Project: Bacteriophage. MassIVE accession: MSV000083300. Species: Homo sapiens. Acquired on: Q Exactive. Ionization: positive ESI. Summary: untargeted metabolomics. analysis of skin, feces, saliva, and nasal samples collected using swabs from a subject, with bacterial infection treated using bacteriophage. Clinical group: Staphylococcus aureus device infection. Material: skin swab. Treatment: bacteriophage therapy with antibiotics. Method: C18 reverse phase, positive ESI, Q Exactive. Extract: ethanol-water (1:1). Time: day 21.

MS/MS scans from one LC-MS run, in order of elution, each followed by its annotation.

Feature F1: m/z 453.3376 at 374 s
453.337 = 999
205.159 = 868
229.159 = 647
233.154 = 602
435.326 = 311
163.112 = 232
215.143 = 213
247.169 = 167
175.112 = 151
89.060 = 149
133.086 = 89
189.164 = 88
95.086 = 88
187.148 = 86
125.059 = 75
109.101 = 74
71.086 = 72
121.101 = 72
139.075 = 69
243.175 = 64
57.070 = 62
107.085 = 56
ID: Composition C30H45O3+; not identified further. (p = 0.92).
Assigned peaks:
453.337 C30H45O3+ (precursor)
435.326 C30H43O2+ (loss of H2O)
247.169 C16H23O2+
243.175 C17H23O+
233.154 C15H21O2+
229.159 C16H21O+
215.143 C15H19O+
205.159 C14H21O+
189.164 C14H21+
187.148 C14H19+
175.112 C12H15O+
163.112 C11H15O+
139.075 C8H11O2+
125.059 C7H9O2+
121.101 C9H13+
109.101 C8H13+
107.085 C8H11+
95.086 C7H11+
71.086 C5H11+
57.070 C4H9+

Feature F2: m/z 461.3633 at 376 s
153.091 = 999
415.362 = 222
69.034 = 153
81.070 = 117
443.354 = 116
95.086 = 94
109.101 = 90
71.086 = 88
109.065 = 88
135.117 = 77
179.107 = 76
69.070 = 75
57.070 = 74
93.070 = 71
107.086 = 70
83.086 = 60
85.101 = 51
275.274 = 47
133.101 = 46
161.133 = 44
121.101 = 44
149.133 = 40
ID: Composition C29H49O4+; not identified further. (p = 0.99).
Assigned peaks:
275.274 C20H35+
179.107 C11H15O2+
161.133 C12H17+
153.091 C9H13O2+
135.117 C10H15+
133.101 C10H13+
121.101 C9H13+
109.101 C8H13+
109.065 C7H9O+
107.086 C8H11+
95.086 C7H11+
93.070 C7H9+
85.101 C6H13+
83.086 C6H11+
81.070 C6H9+
71.086 C5H11+
69.070 C5H9+
69.034 C4H5O+
57.070 C4H9+

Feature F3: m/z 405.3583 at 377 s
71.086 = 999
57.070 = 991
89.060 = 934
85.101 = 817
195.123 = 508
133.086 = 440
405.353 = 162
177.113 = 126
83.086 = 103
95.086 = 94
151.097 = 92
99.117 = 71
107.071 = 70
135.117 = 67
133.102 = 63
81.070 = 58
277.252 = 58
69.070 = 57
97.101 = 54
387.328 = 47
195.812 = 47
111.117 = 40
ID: C23H49O5+; most likely C23H48O5 as [M+H]+. No structure assigned. Likely class: Organooxygen compounds. (p = 0.97).
Candidates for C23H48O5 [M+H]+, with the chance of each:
2-[2-[2-(2-pentadecoxyethoxy)ethoxy]ethoxy]ethanol, CCCCCCCCCCCCCCCOCCOCCOCCOCCO 0.30
CC(C)CCCC(C)CCCC(C)CCOCCOCCOCCOCCO 0.04
not listed 0.66
Assigned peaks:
195.123 C8H19O5+
151.097 C6H15O4+
135.117 C10H15+
133.102 C10H13+
111.117 C8H15+
107.071 C4H11O3+
99.117 C7H15+
97.101 C7H13+
95.086 C7H11+
85.101 C6H13+
83.086 C6H11+
81.070 C6H9+
71.086 C5H11+
69.070 C5H9+
57.070 C4H9+

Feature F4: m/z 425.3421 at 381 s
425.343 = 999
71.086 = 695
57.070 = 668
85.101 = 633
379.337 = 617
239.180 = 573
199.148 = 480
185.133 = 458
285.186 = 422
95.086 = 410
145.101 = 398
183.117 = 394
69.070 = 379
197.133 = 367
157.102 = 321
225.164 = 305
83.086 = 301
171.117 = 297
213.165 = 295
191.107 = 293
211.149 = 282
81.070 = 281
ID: Composition C29H45O2+; not identified further. (p = 0.93).
Assigned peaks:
425.343 C29H45O2+ (precursor)
379.337 C28H43+ (loss of CH2O2)
285.186 C19H25O2+
239.180 C18H23+
225.164 C17H21+
213.165 C16H21+
211.149 C16H19+
199.148 C15H19+
197.133 C15H17+
191.107 C12H15O2+
185.133 C14H17+
183.117 C14H15+
171.117 C13H15+
157.102 C12H13+
145.101 C11H13+
95.086 C7H11+
85.101 C6H13+
83.086 C6H11+
81.070 C6H9+
71.086 C5H11+
69.070 C5H9+
57.070 C4H9+

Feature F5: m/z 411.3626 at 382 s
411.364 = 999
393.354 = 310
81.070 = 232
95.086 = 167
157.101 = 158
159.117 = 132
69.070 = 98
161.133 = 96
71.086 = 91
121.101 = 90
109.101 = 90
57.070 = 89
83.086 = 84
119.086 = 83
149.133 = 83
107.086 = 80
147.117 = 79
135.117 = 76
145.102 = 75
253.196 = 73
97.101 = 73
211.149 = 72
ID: Composition C29H47O+; not identified further. Likely class: Steroids and steroid derivatives. (p = 1.00).
Assigned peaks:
411.364 C29H47O+ (precursor)
393.354 C29H45+ (loss of H2O)
253.196 C19H25+
211.149 C16H19+
161.133 C12H17+
159.117 C12H15+
157.101 C12H13+
149.133 C11H17+
147.117 C11H15+
145.102 C11H13+
135.117 C10H15+
121.101 C9H13+
119.086 C9H11+
109.101 C8H13+
107.086 C8H11+
97.101 C7H13+
95.086 C7H11+
83.086 C6H11+
81.070 C6H9+
71.086 C5H11+
69.070 C5H9+
57.070 C4H9+

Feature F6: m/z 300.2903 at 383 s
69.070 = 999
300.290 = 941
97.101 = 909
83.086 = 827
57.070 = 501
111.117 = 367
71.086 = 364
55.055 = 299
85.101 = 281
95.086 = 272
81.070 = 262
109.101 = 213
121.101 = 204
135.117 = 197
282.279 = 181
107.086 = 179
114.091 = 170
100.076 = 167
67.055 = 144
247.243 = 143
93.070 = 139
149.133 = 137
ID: Composition C18H38NO2+; not identified further. Likely class: Fatty Acyls. (p = 1.00).
Assigned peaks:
300.290 C18H38NO2+ (precursor)
282.279 C18H36NO+ (loss of H2O)
247.243 C18H31+ (loss of 2 H2O + NH3)
149.133 C11H17+
135.117 C10H15+
121.101 C9H13+
114.091 C6H12NO+
111.117 C8H15+
109.101 C8H13+
107.086 C8H11+
100.076 C5H10NO+
97.101 C7H13+
95.086 C7H11+
93.070 C7H9+
85.101 C6H13+
83.086 C6H11+
81.070 C6H9+
71.086 C5H11+
69.070 C5H9+
67.055 C5H7+
57.070 C4H9+
55.055 C4H7+

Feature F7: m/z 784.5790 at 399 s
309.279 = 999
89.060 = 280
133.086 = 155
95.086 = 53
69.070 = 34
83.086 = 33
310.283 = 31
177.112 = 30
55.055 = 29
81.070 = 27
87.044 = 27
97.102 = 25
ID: C40H82NO13+; most likely C40H78O13 as [M+NH4]+. No structure assigned. (p = 0.97).
Candidates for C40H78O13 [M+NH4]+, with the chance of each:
CCCCCCCCC=CCCCCCCCC(=O)OCCOCCOCCOCCOCCOCCOCCOCCOCCOCCOCCO (in silico) 0.20
not listed 0.80
Assigned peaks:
309.279 C20H37O2+
133.086 C6H13O3+
95.086 C7H11+
89.060 C4H9O2+

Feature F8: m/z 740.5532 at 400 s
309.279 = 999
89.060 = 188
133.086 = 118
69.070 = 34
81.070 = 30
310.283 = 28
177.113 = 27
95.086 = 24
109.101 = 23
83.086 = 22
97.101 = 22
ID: C38H78NO12+; most likely C38H74O12 as [M+NH4]+. No structure assigned. (p = 1.00).
Candidates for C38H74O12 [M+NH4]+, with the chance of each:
CCCCCCCCC=CCCCCCCCC(=O)OCCOCCOCCOCCOCCOCCOCCOCCOCCOCCO (in silico) 0.22
not listed 0.78
Assigned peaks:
309.279 C20H37O2+
133.086 C6H13O3+
89.060 C4H9O2+

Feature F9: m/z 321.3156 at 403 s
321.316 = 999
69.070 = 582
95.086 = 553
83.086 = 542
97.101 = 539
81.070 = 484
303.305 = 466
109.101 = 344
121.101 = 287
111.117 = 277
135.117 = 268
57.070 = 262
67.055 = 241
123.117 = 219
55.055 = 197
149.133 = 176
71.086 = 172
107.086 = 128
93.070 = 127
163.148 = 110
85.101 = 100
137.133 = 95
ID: Composition C22H41O+; not identified further. Likely class: Fatty Acyls. (p = 1.00).
Assigned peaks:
321.316 C22H41O+ (precursor)
303.305 C22H39+ (loss of H2O)
163.148 C12H19+
149.133 C11H17+
137.133 C10H17+
135.117 C10H15+
123.117 C9H15+
121.101 C9H13+
111.117 C8H15+
109.101 C8H13+
107.086 C8H11+
97.101 C7H13+
95.086 C7H11+
93.070 C7H9+
85.101 C6H13+
83.086 C6H11+
81.070 C6H9+
71.086 C5H11+
69.070 C5H9+
67.055 C5H7+
57.070 C4H9+
55.055 C4H7+

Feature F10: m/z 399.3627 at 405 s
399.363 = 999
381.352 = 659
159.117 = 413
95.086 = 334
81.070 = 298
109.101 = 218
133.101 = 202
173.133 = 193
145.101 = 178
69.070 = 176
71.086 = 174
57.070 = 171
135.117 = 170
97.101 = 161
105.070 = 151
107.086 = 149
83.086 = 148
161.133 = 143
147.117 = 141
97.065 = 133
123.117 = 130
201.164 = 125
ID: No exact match. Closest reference: 7alpha-Hydroxycholesterol, CC(C)CCCC(C)C1CCC2C3C(O)C=C4CC(O)CCC4(C)C3CCC12C ([M+H-H2O]+ 385.3465), shifted by +14.0157 (+CH2). Ion formula C28H47O+. Likely change: one more CH2 (methylated form or homolog).
Assigned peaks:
399.363 C28H47O+ (precursor)
381.352 C28H45+ (loss of H2O)
201.164 C15H21+
173.133 C13H17+
161.133 C12H17+
159.117 C12H15+
147.117 C11H15+
145.101 C11H13+
135.117 C10H15+
133.101 C10H13+
123.117 C9H15+
109.101 C8H13+
107.086 C8H11+
105.070 C8H9+
97.101 C7H13+
95.086 C7H11+
83.086 C6H11+
81.070 C6H9+
71.086 C5H11+
69.070 C5H9+
57.070 C4H9+

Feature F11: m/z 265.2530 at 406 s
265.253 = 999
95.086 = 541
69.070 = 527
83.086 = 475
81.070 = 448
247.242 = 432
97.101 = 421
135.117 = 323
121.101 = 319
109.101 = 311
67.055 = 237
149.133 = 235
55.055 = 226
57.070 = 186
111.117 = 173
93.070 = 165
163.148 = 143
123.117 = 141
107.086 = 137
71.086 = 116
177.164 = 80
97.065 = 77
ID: Composition C18H33O+; not identified further. Likely class: Fatty Acyls. (p = 1.00).
Assigned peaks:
265.253 C18H33O+ (precursor)
247.242 C18H31+ (loss of H2O)
177.164 C13H21+ (loss of C5H12O)
163.148 C12H19+
149.133 C11H17+
135.117 C10H15+
123.117 C9H15+
121.101 C9H13+
111.117 C8H15+
109.101 C8H13+
107.086 C8H11+
97.101 C7H13+
97.065 C6H9O+
95.086 C7H11+
93.070 C7H9+
83.086 C6H11+
81.070 C6H9+
71.086 C5H11+
69.070 C5H9+
67.055 C5H7+
57.070 C4H9+
55.055 C4H7+

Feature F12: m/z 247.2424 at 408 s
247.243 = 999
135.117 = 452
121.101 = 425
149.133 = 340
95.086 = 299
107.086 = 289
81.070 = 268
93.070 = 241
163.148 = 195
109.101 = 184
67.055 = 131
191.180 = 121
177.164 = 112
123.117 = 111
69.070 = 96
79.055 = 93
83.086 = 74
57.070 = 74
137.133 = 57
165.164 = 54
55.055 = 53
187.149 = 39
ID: Composition C18H31+; not identified further. (p = 1.00).
Assigned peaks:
247.243 C18H31+ (precursor)
191.180 C14H23+ (loss of C4H8)
177.164 C13H21+ (loss of C5H10)
165.164 C12H21+ (loss of C6H10)
163.148 C12H19+ (loss of C6H12)
149.133 C11H17+ (loss of C7H14)
137.133 C10H17+
135.117 C10H15+
123.117 C9H15+
121.101 C9H13+
109.101 C8H13+
107.086 C8H11+
95.086 C7H11+
93.070 C7H9+
83.086 C6H11+
81.070 C6H9+
79.055 C6H7+
69.070 C5H9+
67.055 C5H7+
57.070 C4H9+
55.055 C4H7+

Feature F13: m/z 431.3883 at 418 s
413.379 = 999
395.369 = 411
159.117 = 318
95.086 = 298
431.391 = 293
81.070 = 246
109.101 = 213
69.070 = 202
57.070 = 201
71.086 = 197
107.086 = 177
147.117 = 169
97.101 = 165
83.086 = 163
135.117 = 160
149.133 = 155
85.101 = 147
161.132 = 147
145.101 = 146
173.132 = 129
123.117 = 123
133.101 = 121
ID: C29H51O2+; most likely C29H50O2 as [M+H]+. No structure assigned. (p = 0.95).
Candidates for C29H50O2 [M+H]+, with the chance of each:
Stigmast-4-ene-3,6-diol, CCC(CCC(C)C1CCC2C3CC(O)C4=CC(O)CCC4(C)C3CCC12C)C(C)C 0.19
CCC(CCC(C)C1CCC2C3CC4OC45CC(O)CCC5(C)C3CCC12C)C(C)C 0.04
24-Ethylcholest-14-ene-3,16-diol, CCC(CCC(C)C1C(O)C=C2C3CCC4CC(O)CCC4(C)C3CCC21C)C(C)C 0.04
not listed 0.73
Assigned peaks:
431.391 C29H51O2+ (precursor)
413.379 C29H49O+ (loss of H2O)
395.369 C29H47+ (loss of 2 H2O)
173.132 C13H17+
161.132 C12H17+
159.117 C12H15+
149.133 C11H17+
147.117 C11H15+
145.101 C11H13+
135.117 C10H15+
133.101 C10H13+
123.117 C9H15+
109.101 C8H13+
107.086 C8H11+
97.101 C7H13+
95.086 C7H11+
85.101 C6H13+
83.086 C6H11+
81.070 C6H9+
71.086 C5H11+
69.070 C5H9+
57.070 C4H9+

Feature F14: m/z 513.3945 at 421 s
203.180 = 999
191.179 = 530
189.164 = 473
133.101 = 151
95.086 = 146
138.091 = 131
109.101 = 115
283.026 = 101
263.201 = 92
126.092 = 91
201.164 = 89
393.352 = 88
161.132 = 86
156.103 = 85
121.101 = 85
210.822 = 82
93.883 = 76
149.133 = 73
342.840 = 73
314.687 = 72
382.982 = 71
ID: Composition C33H53O4+; not identified further. Likely class: Prenol lipids. (p = 1.00).
Assigned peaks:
393.352 C29H45+
263.201 C17H27O2+
203.180 C15H23+
201.164 C15H21+
191.179 C14H23+
189.164 C14H21+
161.132 C12H17+
149.133 C11H17+
133.101 C10H13+
121.101 C9H13+
109.101 C8H13+
95.086 C7H11+

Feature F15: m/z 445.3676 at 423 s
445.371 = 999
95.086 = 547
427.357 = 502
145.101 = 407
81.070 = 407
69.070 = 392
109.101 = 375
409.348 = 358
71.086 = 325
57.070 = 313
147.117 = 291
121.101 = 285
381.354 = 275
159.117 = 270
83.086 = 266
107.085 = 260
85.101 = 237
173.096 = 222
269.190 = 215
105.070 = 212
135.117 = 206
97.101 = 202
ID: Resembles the [M+H-H2O]+ spectrum of cholestan-6-oxo-3,5-diol (LMST01010126) (CC(C)CCCC(C)C1CCC2C3CC(=O)C4(O)CC(O)CCC4(C)C3CCC12C, m/z 401.3414); the precursor differs by +C2H4O. Ion formula C29H49O3+. The formula is firmer than the structure.
Assigned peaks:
445.371 C29H49O3+ (precursor)
427.357 C29H47O2+ (loss of H2O)
409.348 C29H45O+ (loss of 2 H2O)
159.117 C12H15+
147.117 C11H15+
145.101 C11H13+
135.117 C10H15+
121.101 C9H13+
109.101 C8H13+
107.085 C8H11+
105.070 C8H9+
97.101 C7H13+
95.086 C7H11+
83.086 C6H11+
81.070 C6H9+
71.086 C5H11+
69.070 C5H9+
57.070 C4H9+

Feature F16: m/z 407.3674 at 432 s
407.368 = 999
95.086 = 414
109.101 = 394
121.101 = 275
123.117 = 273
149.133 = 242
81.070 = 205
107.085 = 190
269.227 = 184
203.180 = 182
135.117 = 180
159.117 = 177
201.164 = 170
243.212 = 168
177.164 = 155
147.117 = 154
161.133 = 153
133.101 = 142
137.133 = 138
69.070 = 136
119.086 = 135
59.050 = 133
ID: Composition C30H47+; not identified further. (p = 0.97).
Assigned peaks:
407.368 C30H47+ (precursor)
269.227 C20H29+
243.212 C18H27+
203.180 C15H23+
201.164 C15H21+
177.164 C13H21+
161.133 C12H17+
159.117 C12H15+
149.133 C11H17+
147.117 C11H15+
137.133 C10H17+
135.117 C10H15+
133.101 C10H13+
123.117 C9H15+
121.101 C9H13+
119.086 C9H11+
109.101 C8H13+
107.085 C8H11+
95.086 C7H11+
81.070 C6H9+
69.070 C5H9+

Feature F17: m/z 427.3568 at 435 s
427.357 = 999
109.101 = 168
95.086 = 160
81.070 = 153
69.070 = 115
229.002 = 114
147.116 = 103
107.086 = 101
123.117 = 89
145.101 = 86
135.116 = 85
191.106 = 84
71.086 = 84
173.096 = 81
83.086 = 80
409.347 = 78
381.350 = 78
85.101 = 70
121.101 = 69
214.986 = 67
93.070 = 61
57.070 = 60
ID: Composition C29H47O2+; not identified further. (p = 0.99).
Assigned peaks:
427.357 C29H47O2+ (precursor)
409.347 C29H45O+ (loss of H2O)
191.106 C12H15O2+
173.096 C12H13O+
147.116 C11H15+
145.101 C11H13+
135.116 C10H15+
123.117 C9H15+
121.101 C9H13+
109.101 C8H13+
107.086 C8H11+
95.086 C7H11+
93.070 C7H9+
85.101 C6H13+
83.086 C6H11+
81.070 C6H9+
71.086 C5H11+
69.070 C5H9+
57.070 C4H9+

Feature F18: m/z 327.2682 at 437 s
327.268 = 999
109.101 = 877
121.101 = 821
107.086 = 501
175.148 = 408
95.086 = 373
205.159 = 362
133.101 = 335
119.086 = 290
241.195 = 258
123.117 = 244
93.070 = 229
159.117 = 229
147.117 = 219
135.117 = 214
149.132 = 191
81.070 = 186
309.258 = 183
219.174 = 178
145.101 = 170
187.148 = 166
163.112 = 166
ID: Composition C23H35O+; not identified further. (p = 0.99).
Assigned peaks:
327.268 C23H35O+ (precursor)
309.258 C23H33+ (loss of H2O)
241.195 C18H25+ (loss of C5H10O)
219.174 C15H23O+
205.159 C14H21O+
187.148 C14H19+
175.148 C13H19+
163.112 C11H15O+
159.117 C12H15+
149.132 C11H17+
147.117 C11H15+
145.101 C11H13+
135.117 C10H15+
133.101 C10H13+
123.117 C9H15+
121.101 C9H13+
119.086 C9H11+
109.101 C8H13+
107.086 C8H11+
95.086 C7H11+
93.070 C7H9+
81.070 C6H9+

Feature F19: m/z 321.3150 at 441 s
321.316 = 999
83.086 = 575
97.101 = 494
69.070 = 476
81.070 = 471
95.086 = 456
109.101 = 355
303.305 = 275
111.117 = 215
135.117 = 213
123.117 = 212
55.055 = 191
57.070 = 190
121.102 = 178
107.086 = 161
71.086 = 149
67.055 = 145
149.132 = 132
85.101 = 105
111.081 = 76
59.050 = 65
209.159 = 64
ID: Composition C22H41O+; not identified further. Likely class: Fatty Acyls. (p = 1.00).
Assigned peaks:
321.316 C22H41O+ (precursor)
303.305 C22H39+ (loss of H2O)
149.132 C11H17+
135.117 C10H15+
123.117 C9H15+
121.102 C9H13+
111.117 C8H15+
111.081 C7H11O+
109.101 C8H13+
107.086 C8H11+
97.101 C7H13+
95.086 C7H11+
85.101 C6H13+
83.086 C6H11+
81.070 C6H9+
71.086 C5H11+
69.070 C5H9+
67.055 C5H7+
59.050 C3H7O+
57.070 C4H9+
55.055 C4H7+

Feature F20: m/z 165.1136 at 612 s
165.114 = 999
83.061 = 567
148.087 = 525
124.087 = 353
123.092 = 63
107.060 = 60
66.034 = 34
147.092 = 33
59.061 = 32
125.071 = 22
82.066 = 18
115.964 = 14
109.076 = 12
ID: Composition C8H13N4+; not identified further. (p = 1.00).
Assigned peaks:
165.114 C8H13N4+ (precursor)
148.087 C8H10N3+ (loss of NH3)
124.087 C6H10N3+ (loss of C2H3N)
123.092 C7H11N2+ (loss of CH2N2)
107.060 C6H7N2+ (loss of C2H6N2)
83.061 C4H7N2+ (loss of C4H6N2)
66.034 C4H4N+ (loss of C4H9N3)
59.061 C2H7N2+

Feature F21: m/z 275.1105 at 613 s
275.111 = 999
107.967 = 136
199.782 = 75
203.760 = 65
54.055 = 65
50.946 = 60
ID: No annotation.

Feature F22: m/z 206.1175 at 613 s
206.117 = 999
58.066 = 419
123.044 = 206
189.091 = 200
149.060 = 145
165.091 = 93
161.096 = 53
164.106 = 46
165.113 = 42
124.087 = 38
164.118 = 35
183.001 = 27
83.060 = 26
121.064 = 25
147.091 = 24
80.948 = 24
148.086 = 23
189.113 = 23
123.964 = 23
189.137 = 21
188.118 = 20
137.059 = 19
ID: Composition C12H16NO2+; not identified further. (p = 0.99).
Assigned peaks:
206.117 C12H16NO2+ (precursor)
189.091 C12H13O2+ (loss of NH3)
165.091 C10H13O2+ (loss of C2H3N)
161.096 C11H13O+ (loss of CH3NO)
149.060 C9H9O2+ (loss of C3H7N)
137.059 C8H9O2+ (loss of C4H7N)
123.044 C7H7O2+ (loss of C5H9N)
121.064 C8H9O+ (loss of C4H7NO)
58.066 C3H8N+

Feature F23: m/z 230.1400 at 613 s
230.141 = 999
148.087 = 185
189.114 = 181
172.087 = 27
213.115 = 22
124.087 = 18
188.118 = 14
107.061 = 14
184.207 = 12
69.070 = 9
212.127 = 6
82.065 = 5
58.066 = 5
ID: Composition C12H16N5+; not identified further. Likely class: Diazines. (p = 1.00).
Assigned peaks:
230.141 C12H16N5+ (precursor)
213.115 C12H13N4+ (loss of NH3)
189.114 C10H13N4+ (loss of C2H3N)
188.118 C11H14N3+ (loss of CH2N2)
172.087 C10H10N3+ (loss of C2H6N2)
148.087 C8H10N3+ (loss of C4H6N2)
124.087 C6H10N3+
107.061 C6H7N2+
69.070 C5H9+
